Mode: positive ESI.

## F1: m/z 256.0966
<228.102, 100> <C14H14NO2+>, <182.096, 72> <C13H12N+>, <210.091, 44> <C14H12NO+>, <139.050, 35>, <163.072, 21>, <229.085, 14> <C14H13O3+>, <147.044, 11> <C9H7O2+>, <165.070, 9> <C13H9+>, <239.069, 8> <C15H11O3+>, <81.070, 8> <C6H9+>, <211.075, 8> <C14H11O2+>, <229.105, 7>, <151.112, 7>, <201.091, 6> <C13H13O2+>
Composition C15H14NO3+; not identified further. Retention time: 3.9 min.

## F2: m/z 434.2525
<434.253, 100> <precursor>, <390.226, 61> <C22H32NO5+>, <402.227, 33> <C23H32NO5+>, <319.177, 18> <C18H25NO4+•>, <304.154, 16> <C17H22NO4+>, <260.164, 11> <C16H22NO2+>, <389.214, 11>, <391.230, 9>, <246.148, 8> <C15H20NO2+>, <288.159, 6> <C17H22NO3+>, <403.230, 5>, <358.201, 5> <C21H28NO4+>, <306.169, 4> <C17H24NO4+>, <262.179, 3> <C16H24NO2+>
Best ion formula, uncertain: C24H36NO6+. Retention time: 4.0 min.

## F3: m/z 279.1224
<243.101, 100> <C15H15O3+>, <261.112, 93> <C15H17O4+>, <193.049, 80> <C10H9O4+>, <69.033, 77> <C4H5O+>, <217.122, 75> <C14H17O2+>, <175.075, 70> <C11H11O2+>, <260.100, 66>, <181.049, 66> <C9H9O4+>, <87.044, 62> <C4H7O2+>, <165.054, 56> <C9H9O3+>, <215.107, 46> <C14H15O2+>, <225.090, 42> <C15H13O2+>, <232.104, 42>, <70.037, 32>
Ion C15H19O5+, likely [M+H]+ of C15H18O5; structure open. Retention time: 4.0 min.

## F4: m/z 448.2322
<448.232, 100> <precursor>, <404.206, 61> <C22H30NO6+>, <276.123, 37> <C15H18NO4+>, <430.221, 21> <C24H32NO6+>, <386.193, 15>, <250.143, 12> <C14H20NO3+>, <362.195, 9> <C20H28NO5+>, <405.209, 9>, <330.169, 7> <C19H24NO4+>, <342.206, 7> <C21H28NO3+>, <344.185, 6> <C20H26NO4+>, <348.180, 5> <C19H26NO5+>, <360.216, 5> <C21H30NO4+>, <358.201, 4> <C21H28NO4+>
Best ion formula, uncertain: C24H34NO7+. Retention time: 4.0 min.

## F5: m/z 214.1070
<172.097, 100> <C8H14NO3+>, <214.107, 18> <precursor>, <57.070, 11> <C4H9+>, <86.096, 9> <C5H12N+>, <85.065, 8> <C5H9O+>, <161.132, 5>, <95.085, 5> <C7H11+>, <173.100, 5>, <81.070, 4> <C6H9+>, <179.143, 4>, <196.096, 3>
Composition C10H16NO4+; not identified further. Retention time: 4.0 min.

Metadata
Sample origin: Alternaria
MS platform: Q Exactive
Extract: ethyl acetate
Method: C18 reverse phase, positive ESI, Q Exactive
Time: 3 weeks
Material: fungal culture extract
Title: Chemical and Genetic Fungal Diversity
Keywords: LCMS, ALTERNARIA
